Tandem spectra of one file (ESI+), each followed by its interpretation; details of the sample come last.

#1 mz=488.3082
- 86.097	258 C5H12N+
- 129.101	252
- 130.085	204
- 147.113	343 C6H15N2O2+
- 199.179	298
- 201.122	72
- 229.120	73
- 244.128	160
- 262.140	1000 C10H20N3O5+
- 263.144	175
- 342.200	67
- 375.224	444 C16H31N4O6+ (C6H11NO lost)
- 376.230	68
- 488.308	455 C22H42N5O7+ (precursor)
Assignment: Ion C22H42N5O7+, likely [M+H]+ of C22H41N5O7; structure open. Likely class: Polypeptides. Estimated probability 0.99. RT 0.7 min.

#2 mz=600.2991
- 129.102	397 C6H13N2O+
- 130.086	93 C6H12NO2+
- 147.113	174 C6H15N2O2+
- 185.056	96 C7H9N2O4+
- 197.129	188
- 209.091	130 C10H13N2O3+
- 226.117	136
- 230.077	139 C8H12N3O5+
- 244.129	136 C10H18N3O4+
- 261.155	827 C10H21N4O4+
- 262.155	124 C14H20N3O2+
- 341.148	101 C16H23NO7+•
- 376.182	240 C14H26N5O7+
- 600.300	1000 C25H42N7O10+ (precursor)
Assignment: Ion C25H42N7O10+, likely [M+H]+ of C25H41N7O10; structure open. Likely class: Peptidomimetics. Estimated probability 0.97. RT 0.8 min.
Structure candidates for C25H41N7O10 [M+H]+, most likely first: CCC(C)C(NC(=O)C1CCC(=O)N1)C(=O)NC(CC(=O)O)C(=O)NC(CC(N)=O)C(=O)NC(CCCCN)C(=O)O (in silico) 0.15; other 0.85

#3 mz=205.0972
- 91.055	65 C7H7+ (C4H6N2O2 lost)
- 115.054	172 C9H7+ (C2H6N2O2 lost)
- 117.058	152 C8H7N+•
- 118.065	1000 C8H8N+ (piece *c1c[nH]c2ccccc12)
- 130.065	215 C9H8N+ indolylmethyl (quinolinium)
- 132.081	301 C9H10N+ (piece *Cc1c[nH]c2ccccc12)
- 142.065	245 C10H8N+ (CH5NO2 lost)
- 143.073	534 C10H9N+•
- 144.080	509 C10H10N+ (CH3NO2 lost)
- 146.060	998 C9H8NO+ (C2H5NO lost)
- 147.063	70
- 159.091	175 C10H11N2+ tryptophan immonium
- 170.060	174 C11H8NO+ (H2O + NH3 lost)
- 188.070	138 C11H10NO2+ (NH3 lost)
Assignment: Tryptophan, C11H12N2O2, [M+H]+, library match (level 2). SMILES NC(Cc1c[nH]c2ccccc12)C(=O)O. (Indoles and derivatives). RT 1.0 min.

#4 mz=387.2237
- 60.048	41
- 70.066	181 C4H8N+
- 131.082	221 C5H11N2O2+
- 159.077	45 C6H11N2O3+
- 229.155	1000 C11H21N2O3+ (C6H10N2O3 lost)
- 230.159	139
Assignment: Ion C17H31N4O6+, likely [M+H]+ of C17H30N4O6; structure open. Likely class: Polypeptides. Estimated probability 1.00. RT 1.8 min.
Structure candidates for C17H30N4O6 [M+H]+, most likely first: CC(C)CC(NC(=O)C1CCCN1C(=O)C(C)NC(=O)C(N)CO)C(=O)O (in silico) 0.05; CCC(C)C(NC(=O)C1CCCN1C(=O)C(C)NC(=O)C(N)CO)C(=O)O (in silico) 0.05; other 0.90

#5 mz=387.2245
- 70.067	197
- 71.069	41
- 131.081	397 C5H11N2O2+
- 229.154	1000 C11H21N2O3+ (C6H10N2O3 lost)
- 230.158	136
Assignment: Ion C17H31N4O6+, likely [M+H]+ of C17H30N4O6; structure open. Likely class: Polypeptides. Estimated probability 1.00. RT 1.8 min.
Structure candidates for C17H30N4O6 [M+H]+, most likely first: CC(C)CC(NC(=O)C1CCCN1C(=O)C(C)NC(=O)C(N)CO)C(=O)O (in silico) 0.05; CCC(C)C(NC(=O)C1CCCN1C(=O)C(C)NC(=O)C(N)CO)C(=O)O (in silico) 0.05; other 0.90

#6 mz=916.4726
- 129.103	31 C6H13N2O+
- 229.118	70 C10H17N2O4+
- 261.156	65 C10H21N4O4+
- 300.156	150
- 301.160	29
- 390.199	39
- 413.240	27
- 504.241	81
- 543.237	29 C17H35N8O12+
- 617.323	33
- 656.325	32
- 688.364	45
- 899.443	36 C38H63N10O15+ (NH3 lost)
- 916.475	1000 C38H66N11O15+ (precursor)
Assignment: Ion C38H66N11O15+, likely [M+H]+ of C38H65N11O15; structure open. Estimated probability 0.92. RT 2.7 min.
Structure candidates for C38H65N11O15 [M+H]+, most likely first: CCC(C)C(N)C(=O)NC(CC(=O)O)C(=O)NC(C)C(=O)NC(CC(C)C)C(=O)NC(CC(N)=O)C(=O)NC(CCC(=O)O)C(=O)NC(CC(N)=O)C(=O)NC(CCCCN)C(=O)O 0.44; other 0.56

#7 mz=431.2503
- 86.097	876 C5H12N+
- 87.099	91
- 132.102	620 C6H14NO2+
- 141.066	114 C6H9N2O2+
- 157.134	165 C8H17N2O+
- 159.077	959 C6H11N2O3+
- 160.080	66
- 183.112	182 C9H15N2O2+
- 187.072	341 C7H11N2O4+
- 201.123	662 C9H17N2O3+
- 203.137	348
- 229.117	1000 C10H17N2O4+
- 230.122	153
- 300.155	121 C13H22N3O5+ (C6H13NO2 lost)
Assignment: Ion C19H35N4O7+, likely [M+H]+ of C19H34N4O7; structure open. Estimated probability 1.00. RT 3.4 min.

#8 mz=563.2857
- 86.098	68
- 104.054	69
- 127.086	70 C6H11N2O+
- 161.092	240 C6H13N2O3+
- 173.128	704 C8H17N2O2+
- 175.090	256 C7H15N2OS+
- 201.123	1000 C9H17N2O3+
- 202.127	135
- 203.085	305
- 272.160	908 C12H22N3O4+
- 273.163	121
- 274.120	91
- 292.132	79
- 403.202	84
Assignment: Ion C23H43N6O8S+, likely [M+H]+ of C23H42N6O8S; structure open. Estimated probability 0.98. RT 3.4 min.

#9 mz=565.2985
- 86.097	613 C5H12N+
- 143.117	432 C7H15N2O+
- 157.097	342 C7H13N2O2+
- 171.113	286 C8H15N2O2+
- 182.081	323 C9H12NO3+
- 216.066	280 C12H10NO3+
- 228.134	313 C10H18N3O3+
- 237.087	544 C11H13N2O4+
- 262.071	708
- 270.182	274
- 279.097	793 C13H15N2O5+
- 285.155	247
- 296.124	1000 C13H18N3O5+
- 385.210	276
Assignment: Ion C26H41N6O8+, likely [M+H]+ of C26H40N6O8; structure open. Likely class: Polypeptides. Estimated probability 0.98. RT 3.5 min.
Structure candidates for C26H40N6O8 [M+H]+, most likely first: CC(C)CC(NC(=O)CNC(=O)C(N)C(C)C)C(=O)NC(CC(N)=O)C(=O)NC(Cc1ccc(O)cc1)C(=O)O (in silico) 0.13; other 0.87

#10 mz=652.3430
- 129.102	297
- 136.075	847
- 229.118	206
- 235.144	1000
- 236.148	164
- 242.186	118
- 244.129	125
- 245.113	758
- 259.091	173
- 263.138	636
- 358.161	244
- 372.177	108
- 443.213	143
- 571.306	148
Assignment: Unassigned. RT 3.6 min.

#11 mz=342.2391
- 70.066	198
- 86.097	103 C5H12N+
- 110.071	94
- 120.080	50
- 183.148	136 C10H19N2O+ (C7H13NO3 lost)
- 217.117	46
- 229.154	1000 C11H21N2O3+ (C6H11NO lost)
- 230.159	92
Assignment: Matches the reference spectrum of diprotin A. Formula C17H31N3O4, ion [M+H]+, structure N1(C(=O)C(N)C(C)CC)CCCC1C(=O)NC(C(=O)O)C(C)CC. Stereochemistry is not determined. Compound class: Organic acids and derivatives > Carboxylic acids and derivatives. RT 3.7 min.

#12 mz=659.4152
- 141.102	168 C7H13N2O+
- 169.097	591 C8H13N2O2+
- 183.149	178 C10H19N2O+
- 211.144	466 C11H19N2O2+
- 247.144	199 C14H19N2O2+
- 268.166	869 C13H22N3O3+
- 279.172	226 C18H21N3+•
- 282.181	900 C14H24N3O3+
- 353.256	492 C18H33N4O3+
- 381.250	634 C19H33N4O4+
- 415.235	245 C22H31N4O4+
- 528.317	251 C28H42N5O5+ (C6H13NO2 lost)
- 546.330	408 C28H44N5O6+ (C6H11NO lost)
- 659.414	1000 C34H55N6O7+ (precursor)
Assignment: Ion C34H55N6O7+, likely [M+H]+ of C34H54N6O7; structure open. Likely class: Polypeptides. Estimated probability 0.99. RT 4.6 min.

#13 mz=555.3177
- 86.097	295 C5H12N+
- 120.082	47
- 136.075	1000 C8H10NO+
- 137.076	81
- 166.084	85
- 199.182	79
- 227.179	60 C17H23+
- 249.160	660 C14H21N2O2+
- 250.165	123
- 277.154	396 C15H21N2O3+
- 278.157	83
- 279.166	151 C10H23N4O5+
Assignment: Ion formula C30H43N4O6+; adduct and structure open. Likely class: Polypeptides. Estimated probability 1.00. RT 4.7 min.

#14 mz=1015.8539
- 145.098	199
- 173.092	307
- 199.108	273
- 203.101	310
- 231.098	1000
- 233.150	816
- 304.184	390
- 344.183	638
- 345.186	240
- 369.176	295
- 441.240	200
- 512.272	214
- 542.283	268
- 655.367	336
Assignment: No confident match or formula. RT 4.9 min.

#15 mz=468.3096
- 86.100	50
- 104.107	195 C5H14NO+
- 125.000	58 C2H6O4P+
- 184.074	1000 C5H15NO4P+
- 185.072	76
- 285.244	88
- 468.307	135 C22H47NO7P+ (precursor)
Assignment: Lipid: LPC 14:0 (C22H46NO7P, [M+H]+). RT 6.5 min.

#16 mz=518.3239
- 86.097	43 C5H12N+
- 104.107	223 C5H14NO+
- 124.999	69 C2H6O4P+
- 184.073	1000 C5H15NO4P+
- 185.077	78
- 500.313	47 C26H47NO6P+ (H2O lost)
- 518.324	206 C26H49NO7P+ (precursor)
Assignment: Lipid: LPC 18:3 (C26H48NO7P, [M+H]+). RT 6.5 min.

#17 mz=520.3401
- 86.097	40 C5H12N+
- 104.108	217 C5H14NO+
- 125.000	74 C2H6O4P+
- 184.073	1000 C5H15NO4P+
- 185.077	64
- 502.329	41 C26H49NO6P+ (H2O lost)
- 520.340	202 C26H51NO7P+ (precursor)
Assignment: Fragments are those of a lysophosphatidylcholine. Mass fits LPC 18:2, C26H50NO7P, as [M+H]+. RT 6.8 min.

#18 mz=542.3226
- 86.097	42 C5H12N+
- 104.107	374 C5H14NO+
- 146.982	171 C2H5NaO4P+
- 184.073	84
- 337.276	167 C24H35N+•
- 473.197	70
- 483.250	1000 C23H41NaO7P+ (C3H9N lost)
- 484.252	397
- 542.321	171 C26H50NNaO7P+ (precursor)
Assignment: Ion C26H50NNaO7P+, likely [M+Na]+ of C26H50NO7P; structure open. Estimated probability 0.99. RT 6.8 min.

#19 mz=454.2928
- 98.984	46 H4O4P+
- 155.011	73 C3H8O5P+
- 282.279	173 C18H36NO+ (C3H9O6P lost)
- 283.284	54
- 313.273	1000 C19H37O3+ (C2H8NO4P lost)
- 314.275	244
Assignment: lysophosphatidylethanolamine; LPE 16:0; C21H44NO7P; [M+H]+. Branching and the place of the chain on the backbone are not determined. RT 7.0 min.

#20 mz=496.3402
- 104.107	212 C5H14NO+
- 125.000	72 C2H6O4P+
- 184.073	1000 C5H15NO4P+
- 185.075	63
- 478.328	49 C24H49NO6P+ (H2O lost)
- 496.340	160 C24H51NO7P+ (precursor)
Assignment: Level 3: LPC 16:0 | C24H50NO7P | [M+H]+. RT 7.0 min.

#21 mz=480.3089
- 135.116	46 C10H15+
- 265.251	66
- 308.295	230 C20H38NO+ (C3H9O6P lost)
- 339.289	1000 C21H39O3+ (C2H8NO4P lost)
- 340.293	283
Assignment: lysophosphatidylethanolamine; LPE 18:1; C23H46NO7P; [M+H]+. RT 7.2 min.

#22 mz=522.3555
- 104.107	213 C5H14NO+
- 125.000	78 C2H6O4P+
- 184.073	1000 C5H15NO4P+
- 185.076	50
- 258.110	41 C8H21NO6P+
- 339.291	41 C21H39O3+ (C5H14NO4P lost)
- 504.346	42 C26H51NO6P+ (H2O lost)
- 522.354	223 C26H53NO7P+ (precursor)
Assignment: Fragments are those of a lysophosphatidylcholine. Mass fits LPC 18:1, C26H52NO7P, as [M+H]+. RT 7.2 min.

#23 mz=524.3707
- 104.108	206 C5H14NO+
- 125.001	41 C2H6O4P+
- 184.074	1000 C5H15NO4P+
- 185.078	107
- 341.312	41
- 524.374	242 C26H55NO7P+ (precursor)
Assignment: [M+H]+ of LPC 18:0, C26H54NO7P (rule-based lipid annotation). RT 7.6 min.

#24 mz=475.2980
- 251.046	724 C12H12O4P+
- 252.054	55
- 307.110	1000 C16H20O4P+ (C12H24 lost)
- 308.112	145
- 363.117	49
- 363.172	818 C20H28O4P+ (C8H16 lost)
- 364.173	240
- 419.234	127 C24H36O4P+ (C4H8 lost)
Assignment: Ion C28H44O4P+, likely [M+H]+ of C28H43O4P; structure open. Estimated probability 0.90. RT 8.2 min.
Structure candidates for C28H43O4P [M+H]+, most likely first: bis(2,4-ditert-butylphenyl) hydrogen phosphate, CC(C)(C)c1ccc(OP(=O)(O)Oc2ccc(C(C)(C)C)cc2C(C)(C)C)c(C(C)(C)C)c1 0.30; bis(2,6-ditert-butylphenyl) hydrogen phosphate, CC(C)(C)c1cccc(C(C)(C)C)c1OP(=O)(O)Oc1c(C(C)(C)C)cccc1C(C)(C)C 0.07; CC(C)(C)CC(C)(C)c1ccc(OP(=O)(O)Oc2ccc(C(C)(C)CC(C)(C)C)cc2)cc1 0.04; bis(3,5-ditert-butylphenyl) hydrogen phosphate, CC(C)(C)c1cc(OP(=O)(O)Oc2cc(C(C)(C)C)cc(C(C)(C)C)c2)cc(C(C)(C)C)c1 0.03; other 0.56

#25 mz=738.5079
- 95.088	53
- 135.117	93 C10H15+
- 175.150	45
- 184.073	562 C5H15NO4P+
- 185.078	138
- 261.222	96 C18H29O+
- 263.234	56
- 304.264	42 C20H34NO+
- 335.258	68 C21H35O3+
- 597.487	1000 C39H65O4+ (C2H8NO4P lost)
- 598.490	644
- 599.501	114 C39H67O4+ (C2H6NO4P lost)
- 601.511	61
- 735.567	73
Assignment: Ion formula C41H73NO8P+; adduct and structure open. Likely class: Glycerophospholipids. Estimated probability 1.00. RT 10.1 min.

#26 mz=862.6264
- 252.268	53 C17H34N+
- 264.269	1000 C18H34N+
- 265.268	150
- 282.278	170 C18H36NO+
- 502.499	133 C34H64NO+
- 503.501	89
- 504.515	56 C34H66NO+
- 520.508	620 C34H66NO2+
- 521.513	225
- 522.516	52
- 673.609	74
- 674.618	81
- 844.615	72 C46H86NO12+ (H2O lost)
- 845.623	59
Assignment: Hex2Cer 18:1;O2/16:0, C46H87NO13, [M+H]+ (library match). Double-bond positions are not determined. RT 10.1 min.

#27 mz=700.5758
- 252.270	96
- 264.270	1000 C18H34N+
- 265.271	235
- 282.279	127 C18H36NO+
- 502.501	65 C34H64NO+ (C6H14O7 lost)
- 520.510	171 C34H66NO2+ (C6H12O6 lost)
- 521.515	84
- 603.531	63
- 682.562	51 C40H76NO7+ (H2O lost)
Assignment: Head-group and chain ions give hexosylceramide: HexCer 18:1;O2/16:0, C40H77NO8, [M+H]+. Double-bond positions are not determined. RT 10.5 min.

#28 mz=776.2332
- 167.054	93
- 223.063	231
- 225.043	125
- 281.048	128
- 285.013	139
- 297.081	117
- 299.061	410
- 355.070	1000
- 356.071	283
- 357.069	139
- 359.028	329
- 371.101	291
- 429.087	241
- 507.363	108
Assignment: No confident match or formula. RT 10.5 min.

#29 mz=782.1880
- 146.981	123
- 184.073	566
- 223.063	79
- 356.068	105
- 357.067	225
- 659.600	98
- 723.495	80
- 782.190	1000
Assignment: No annotation. RT 10.5 min.

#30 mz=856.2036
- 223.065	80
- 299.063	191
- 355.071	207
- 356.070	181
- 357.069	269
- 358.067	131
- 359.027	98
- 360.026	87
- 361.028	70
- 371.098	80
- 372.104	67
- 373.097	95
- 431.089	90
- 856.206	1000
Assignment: No annotation. RT 11.0 min.

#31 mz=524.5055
- 238.253	79 C16H32N+
- 250.253	1000 C17H32N+
- 251.256	179
- 264.271	73
- 268.263	200 C17H34NO+
- 522.596	71
Assignment: Ion C33H66NO3+, likely [M+H]+ of C33H65NO3; structure open. Estimated probability 1.00. RT 11.1 min.

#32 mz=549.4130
- 127.112	65 C8H15O+
- 137.132	22 C10H17+
- 155.144	189 C10H19O+
- 156.147	28
- 355.284	467 C21H39O4+ (C10H19NaO2 lost)
- 356.288	127
- 377.266	188 C21H38NaO4+ (C10H20O2 lost)
- 378.266	60
- 383.317	185 C23H43O4+ (C8H15NaO2 lost)
- 384.319	48
- 405.299	89 C23H42NaO4+ (C8H16O2 lost)
- 406.304	29
- 549.413	1000 C31H58NaO6+ (precursor)
Assignment: Ion C31H58NaO6+, likely [M+Na]+ of C31H58O6; structure open. Likely class: Glycerolipids. Estimated probability 0.99. RT 11.1 min.

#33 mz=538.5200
- 252.269	130 C17H34N+
- 264.269	1000 C18H34N+
- 265.270	202
- 282.278	310 C18H36NO+
- 283.285	63
Assignment: Level 3: Cer 18:1;O2/16:0 | C34H67NO3 | [M+H]+. Double-bond positions are not determined. RT 11.3 min.

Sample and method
Source given for the study: food metagenome
Acquired on: maXis
Sample: extract: ethanol-water; material: food; method: C18 reverse phase, positive ESI, maXis Impact HD
Data set: GFOP - Food - Plate1-26;28
